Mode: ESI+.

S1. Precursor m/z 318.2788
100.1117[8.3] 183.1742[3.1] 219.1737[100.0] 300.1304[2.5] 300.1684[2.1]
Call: Composition C21H36NO+; not identified further. Estimated probability 1.00. Retention time: 7.6 min.
Annotated peaks: 100.1117 C6H14N+; 219.1737 C15H23O+ (C6H13N lost)

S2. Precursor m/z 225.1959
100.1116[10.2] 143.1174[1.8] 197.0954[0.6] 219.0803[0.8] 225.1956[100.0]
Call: [M+H]+ of C13H24N2O: Dicyclohexylurea, O=C(NC1CCCCC1)NC1CCCCC1. Estimated probability 0.94. Retention time: 7.6 min.
Possible structures for C13H24N2O [M+H]+ (probability): Dicyclohexylurea, O=C(NC1CCCCC1)NC1CCCCC1: 0.94; none of these: 0.06
Annotated peaks: 100.1116 C6H14N+ (*NC1CCCCC1); 143.1174 C7H15N2O+ (*NC(=O)NC1CCCCC1); 225.1956 precursor

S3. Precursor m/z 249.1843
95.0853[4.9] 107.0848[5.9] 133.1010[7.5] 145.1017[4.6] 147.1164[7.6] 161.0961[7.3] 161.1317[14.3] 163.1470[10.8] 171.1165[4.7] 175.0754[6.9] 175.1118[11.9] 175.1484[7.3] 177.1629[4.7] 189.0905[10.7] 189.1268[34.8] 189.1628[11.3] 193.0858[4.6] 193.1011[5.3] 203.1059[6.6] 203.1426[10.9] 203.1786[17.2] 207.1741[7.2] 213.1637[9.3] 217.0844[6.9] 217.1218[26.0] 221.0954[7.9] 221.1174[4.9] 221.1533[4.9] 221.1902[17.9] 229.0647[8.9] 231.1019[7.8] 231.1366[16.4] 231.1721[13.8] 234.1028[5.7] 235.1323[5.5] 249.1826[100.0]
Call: Composition C16H25O2+; not identified further. Estimated probability 0.97. Retention time: 8.0 min.
Annotated peaks: 95.0853 C7H11+; 107.0848 C8H11+; 133.1010 C10H13+; 147.1164 C11H15+; 161.0961 C11H13O+ (C5H12O lost); 161.1317 C12H17+ (C4H8O2 lost); 163.1470 C12H19+ (C4H6O2 lost); 171.1165 C13H15+ (C3H10O2 lost); 175.1118 C12H15O+ (C4H10O lost); 175.1484 C13H19+ (C3H6O2 lost); 177.1629 C13H21+ (C3H4O2 lost); 189.1268 C13H17O+ (C3H8O lost); 189.1628 C14H21+ (C2H4O2 lost); 203.1426 C14H19O+ (C2H6O lost); 203.1786 C15H23+ (CH2O2 lost); 207.1741 C14H23O+ (C2H2O lost); 213.1637 C16H21+ (2 H2O lost); 221.1533 C14H21O2+ (C2H4 lost); 249.1826 precursor

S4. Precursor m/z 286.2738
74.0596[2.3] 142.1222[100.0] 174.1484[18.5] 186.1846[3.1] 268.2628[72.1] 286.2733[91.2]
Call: Composition C17H36NO2+; not identified further. Estimated probability 0.99. Retention time: 8.2 min.
Annotated peaks: 142.1222 C8H16NO+; 174.1484 C9H20NO2+; 268.2628 C17H34NO+ (H2O lost); 286.2733 precursor

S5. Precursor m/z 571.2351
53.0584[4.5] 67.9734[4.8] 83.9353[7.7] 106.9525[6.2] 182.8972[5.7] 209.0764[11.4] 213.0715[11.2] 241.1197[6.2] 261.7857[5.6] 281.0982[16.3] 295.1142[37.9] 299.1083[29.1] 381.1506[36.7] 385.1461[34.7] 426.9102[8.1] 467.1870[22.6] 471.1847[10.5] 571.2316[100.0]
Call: C25H40NaO13+; most likely C25H40O13 as [M+Na]+. No structure assigned. Estimated probability 0.95. Retention time: 8.2 min.
Possible structures for C25H40O13 [M+Na]+ (probability): COC(=O)CC(C)OC(=O)CC(C)OC(=O)CC(C)OC(=O)CC(C)OC(=O)CC(C)OC(=O)CC(C)O (in silico): 0.18; CCC(O)C(=O)OC(CC)C(=O)OC(CC)C(=O)OC(CC)C(=O)OC(CC)C(=O)OC(CC)C(=O)OC: 0.04; none of these: 0.78
Annotated peaks: 213.0715 C8H14NaO5+; 241.1197 C14H18NaO2+; 281.0982 C12H18NaO6+; 295.1142 C13H20NaO6+; 299.1083 C12H20NaO7+; 381.1506 C17H26NaO8+; 385.1461 C16H26NaO9+; 467.1870 C21H32NaO10+; 471.1847 C22H31O11+; 571.2316 precursor

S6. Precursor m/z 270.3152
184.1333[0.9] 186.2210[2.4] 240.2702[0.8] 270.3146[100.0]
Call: Composition C18H40N+; not identified further. Estimated probability 0.99. Retention time: 8.4 min.
Annotated peaks: 186.2210 C12H28N+ (C6H12 lost); 270.3146 precursor

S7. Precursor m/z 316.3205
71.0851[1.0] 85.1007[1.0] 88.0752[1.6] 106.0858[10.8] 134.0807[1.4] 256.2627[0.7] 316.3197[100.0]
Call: Composition C19H42NO2+; not identified further. Estimated probability 1.00. Retention time: 8.4 min.
Annotated peaks: 71.0851 C5H11+; 85.1007 C6H13+; 256.2627 C16H34NO+ (C3H8O lost); 316.3197 precursor

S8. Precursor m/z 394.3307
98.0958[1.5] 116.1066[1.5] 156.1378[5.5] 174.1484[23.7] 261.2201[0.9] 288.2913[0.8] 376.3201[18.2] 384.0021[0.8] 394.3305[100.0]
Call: Composition C24H44NO3+; not identified further. Estimated probability 0.97. Retention time: 8.4 min.
Annotated peaks: 98.0958 C6H12N+; 116.1066 C6H14NO+; 156.1378 C9H18NO+; 174.1484 C9H20NO2+; 376.3201 C24H42NO2+ (H2O lost); 394.3305 precursor

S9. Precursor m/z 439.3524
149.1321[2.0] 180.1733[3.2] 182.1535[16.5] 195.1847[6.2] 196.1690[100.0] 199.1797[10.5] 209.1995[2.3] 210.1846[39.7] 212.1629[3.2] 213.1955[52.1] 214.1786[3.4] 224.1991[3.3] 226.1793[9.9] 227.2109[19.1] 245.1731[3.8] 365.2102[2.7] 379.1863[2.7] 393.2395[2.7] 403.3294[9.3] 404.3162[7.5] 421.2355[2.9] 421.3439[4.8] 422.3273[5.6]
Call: Composition C25H47N2O4+; not identified further. Estimated probability 0.94. Retention time: 8.7 min.
Annotated peaks: 182.1535 C11H20NO+; 195.1847 C12H23N2+; 196.1690 C12H22NO+; 199.1797 C11H23N2O+; 210.1846 C13H24NO+; 213.1955 C12H25N2O+; 226.1793 C13H24NO2+; 227.2109 C13H27N2O+; 403.3294 C25H43N2O2+ (2 H2O lost)

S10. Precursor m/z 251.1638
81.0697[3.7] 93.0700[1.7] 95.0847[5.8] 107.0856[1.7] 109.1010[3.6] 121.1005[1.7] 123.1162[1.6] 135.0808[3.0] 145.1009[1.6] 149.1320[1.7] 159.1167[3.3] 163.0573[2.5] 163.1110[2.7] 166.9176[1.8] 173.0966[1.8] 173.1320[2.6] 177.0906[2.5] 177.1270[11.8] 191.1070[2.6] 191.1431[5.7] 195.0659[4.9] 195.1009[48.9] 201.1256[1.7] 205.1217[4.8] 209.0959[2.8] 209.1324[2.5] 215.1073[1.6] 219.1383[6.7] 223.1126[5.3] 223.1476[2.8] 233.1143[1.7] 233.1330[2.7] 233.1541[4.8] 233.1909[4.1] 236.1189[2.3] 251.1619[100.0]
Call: C15H23O3+; most likely C15H22O3 as [M+H]+. No structure assigned. Estimated probability 0.90. Retention time: 8.7 min.
Annotated peaks: 81.0697 C6H9+; 95.0847 C7H11+; 109.1010 C8H13+; 135.0808 C9H11O+; 159.1167 C12H15+ (C3H8O3 lost); 163.1110 C11H15O+ (C4H8O2 lost); 173.1320 C13H17+ (C2H6O3 lost); 177.0906 C11H13O2+ (C4H10O lost); 177.1270 C12H17O+ (C3H6O2 lost); 191.1431 C13H19O+ (C2H4O2 lost); 195.1009 C11H15O3+ (C4H8 lost); 205.1217 C13H17O2+ (C2H6O lost); 251.1619 precursor

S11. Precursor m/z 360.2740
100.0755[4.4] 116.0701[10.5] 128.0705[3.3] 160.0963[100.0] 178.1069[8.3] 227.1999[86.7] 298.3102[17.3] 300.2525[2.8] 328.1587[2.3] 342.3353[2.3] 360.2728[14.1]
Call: C19H38NO5+; most likely C19H37NO5 as [M+H]+. No structure assigned. Estimated probability 0.95. Retention time: 8.8 min.
Annotated peaks: 100.0755 C5H10NO+; 116.0701 C5H10NO2+; 160.0963 C7H14NO3+; 178.1069 C7H16NO4+; 227.1999 C14H27O2+; 360.2728 precursor

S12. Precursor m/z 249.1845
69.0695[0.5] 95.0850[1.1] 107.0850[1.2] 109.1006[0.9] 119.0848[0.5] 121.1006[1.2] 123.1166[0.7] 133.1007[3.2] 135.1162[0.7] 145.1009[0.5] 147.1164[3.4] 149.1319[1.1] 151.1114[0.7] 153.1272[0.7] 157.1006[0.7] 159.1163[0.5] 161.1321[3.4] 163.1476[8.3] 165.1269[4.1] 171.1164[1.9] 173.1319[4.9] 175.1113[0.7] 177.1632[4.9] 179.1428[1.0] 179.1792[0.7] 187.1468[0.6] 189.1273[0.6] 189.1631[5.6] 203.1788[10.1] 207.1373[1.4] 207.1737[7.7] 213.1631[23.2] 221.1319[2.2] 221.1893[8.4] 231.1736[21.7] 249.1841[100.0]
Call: C16H25O2+; most likely C16H24O2 as [M+H]+. No structure assigned. Estimated probability 0.77. Retention time: 8.9 min.
Annotated peaks: 95.0850 C7H11+; 107.0850 C8H11+; 121.1006 C9H13+; 133.1007 C10H13+; 147.1164 C11H15+; 149.1319 C11H17+; 161.1321 C12H17+ (C4H8O2 lost); 163.1476 C12H19+ (C4H6O2 lost); 165.1269 C11H17O+ (C5H8O lost); 171.1164 C13H15+ (C3H10O2 lost); 173.1319 C13H17+ (C3H8O2 lost); 177.1632 C13H21+ (C3H4O2 lost); 179.1428 C12H19O+ (C4H6O lost); 189.1631 C14H21+ (C2H4O2 lost); 203.1788 C15H23+ (CH2O2 lost); 207.1373 C13H19O2+ (C3H6 lost); 207.1737 C14H23O+ (C2H2O lost); 213.1631 C16H21+ (2 H2O lost); 221.1893 C15H25O+ (CO lost); 231.1736 C16H23O+ (H2O lost); 249.1841 precursor

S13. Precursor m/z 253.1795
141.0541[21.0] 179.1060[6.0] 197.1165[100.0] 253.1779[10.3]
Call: C15H25O3+; most likely C15H24O3 as [M+H]+. No structure assigned. Estimated probability 0.98. Retention time: 9.0 min.
Annotated peaks: 141.0541 C7H9O3+; 179.1060 C11H15O2+ (C4H10O lost); 197.1165 C11H17O3+ (C4H8 lost); 253.1779 precursor

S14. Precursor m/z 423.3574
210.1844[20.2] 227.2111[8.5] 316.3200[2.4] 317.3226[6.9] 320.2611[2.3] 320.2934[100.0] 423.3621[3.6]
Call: Ion formula probably C25H47N2O3+. Likely class: Carboxylic acids and derivatives. Estimated probability 0.89. Retention time: 9.0 min.
Annotated peaks: 210.1844 C13H24NO+; 227.2111 C13H27N2O+; 320.2934 C21H38NO+

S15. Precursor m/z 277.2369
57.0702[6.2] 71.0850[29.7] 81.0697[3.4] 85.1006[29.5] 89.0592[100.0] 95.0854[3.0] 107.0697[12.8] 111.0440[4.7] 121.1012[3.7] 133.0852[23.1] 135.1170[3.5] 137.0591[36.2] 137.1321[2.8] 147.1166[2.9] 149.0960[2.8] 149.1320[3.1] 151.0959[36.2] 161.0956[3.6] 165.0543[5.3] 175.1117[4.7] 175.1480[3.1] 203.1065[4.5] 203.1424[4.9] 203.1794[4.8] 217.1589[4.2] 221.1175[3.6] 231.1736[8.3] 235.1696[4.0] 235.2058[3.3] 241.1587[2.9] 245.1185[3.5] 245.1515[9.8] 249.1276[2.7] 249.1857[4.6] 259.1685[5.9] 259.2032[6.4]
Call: C15H33O4+; most likely C15H32O4 as [M+H]+. No structure assigned. Estimated probability 0.92. Retention time: 9.1 min.
Possible structures for C15H32O4 [M+H]+ (probability): 2-[2-(2-nonoxyethoxy)ethoxy]ethanol, CCCCCCCCCOCCOCCOCCO: 0.24; none of these: 0.76
Annotated peaks: 57.0702 C4H9+; 71.0850 C5H11+; 85.1006 C6H13+; 107.0697 C4H11O3+; 151.0959 C6H15O4+

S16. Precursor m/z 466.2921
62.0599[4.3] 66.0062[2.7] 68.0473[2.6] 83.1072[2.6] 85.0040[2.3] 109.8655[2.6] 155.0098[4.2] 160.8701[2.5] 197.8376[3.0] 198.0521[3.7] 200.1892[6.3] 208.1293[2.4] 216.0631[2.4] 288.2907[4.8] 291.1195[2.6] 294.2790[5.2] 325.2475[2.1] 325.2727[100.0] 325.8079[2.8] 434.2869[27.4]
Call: [M+H]+ of LPE 17:1, C22H44NO7P (rule-based lipid annotation). Retention time: 9.2 min.
Annotated peaks: 62.0599 C2H8NO+; 155.0098 C3H8O5P+; 325.2727 C20H37O3+

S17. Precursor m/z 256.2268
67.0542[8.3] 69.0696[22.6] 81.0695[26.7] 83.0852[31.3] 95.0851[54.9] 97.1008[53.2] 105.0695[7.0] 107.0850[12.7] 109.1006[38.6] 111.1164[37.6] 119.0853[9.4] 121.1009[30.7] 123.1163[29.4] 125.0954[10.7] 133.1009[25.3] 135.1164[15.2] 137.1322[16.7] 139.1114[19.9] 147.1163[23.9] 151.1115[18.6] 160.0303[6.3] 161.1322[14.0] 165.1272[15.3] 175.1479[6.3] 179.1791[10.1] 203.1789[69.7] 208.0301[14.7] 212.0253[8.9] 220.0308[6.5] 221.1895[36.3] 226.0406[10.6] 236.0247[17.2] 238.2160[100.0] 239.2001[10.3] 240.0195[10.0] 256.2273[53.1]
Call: Composition C15H30NO2+; not identified further. Estimated probability 0.99. Retention time: 9.3 min.
Annotated peaks: 67.0542 C5H7+; 69.0696 C5H9+; 81.0695 C6H9+; 83.0852 C6H11+; 95.0851 C7H11+; 97.1008 C7H13+; 105.0695 C8H9+; 107.0850 C8H11+; 109.1006 C8H13+; 111.1164 C8H15+; 119.0853 C9H11+; 121.1009 C9H13+; 123.1163 C9H15+; 125.0954 C8H13O+; 133.1009 C10H13+; 135.1164 C10H15+; 137.1322 C10H17+; 139.1114 C9H15O+; 161.1322 C12H17+ (C3H13NO2 lost); 175.1479 C13H19+ (C2H11NO2 lost); 179.1791 C13H23+ (C2H7NO2 lost); 203.1789 C15H23+ (2 H2O + NH3 lost); 221.1895 C15H25O+ (H2O + NH3 lost); 238.2160 C15H28NO+ (H2O lost); 239.2001 C15H27O2+ (NH3 lost); 256.2273 precursor

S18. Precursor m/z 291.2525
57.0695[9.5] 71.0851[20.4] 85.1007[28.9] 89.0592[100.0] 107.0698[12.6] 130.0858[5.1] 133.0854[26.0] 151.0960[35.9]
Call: C16H35O4+; most likely C16H34O4 as [M+H]+. No structure assigned. Estimated probability 0.98. Retention time: 9.5 min.
Possible structures for C16H34O4 [M+H]+ (probability): 2-[2-(2-decoxyethoxy)ethoxy]ethanol, CCCCCCCCCCOCCOCCOCCO: 0.30; 2-[2-[2-(8-methylnonoxy)ethoxy]ethoxy]ethanol, CC(C)CCCCCCCOCCOCCOCCO: 0.16; 2-[2-[2-(7-methylnonoxy)ethoxy]ethoxy]ethanol, CCC(C)CCCCCCOCCOCCOCCO: 0.06; 2-[2-[2-(3-methylnonoxy)ethoxy]ethoxy]ethanol, CCCCCCC(C)CCOCCOCCOCCO: 0.06; none of these: 0.42
Annotated peaks: 57.0695 C4H9+; 71.0851 C5H11+; 85.1007 C6H13+; 107.0698 C4H11O3+; 151.0960 C6H15O4+

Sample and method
Acquired on: Q Exactive
Run type: blank
Data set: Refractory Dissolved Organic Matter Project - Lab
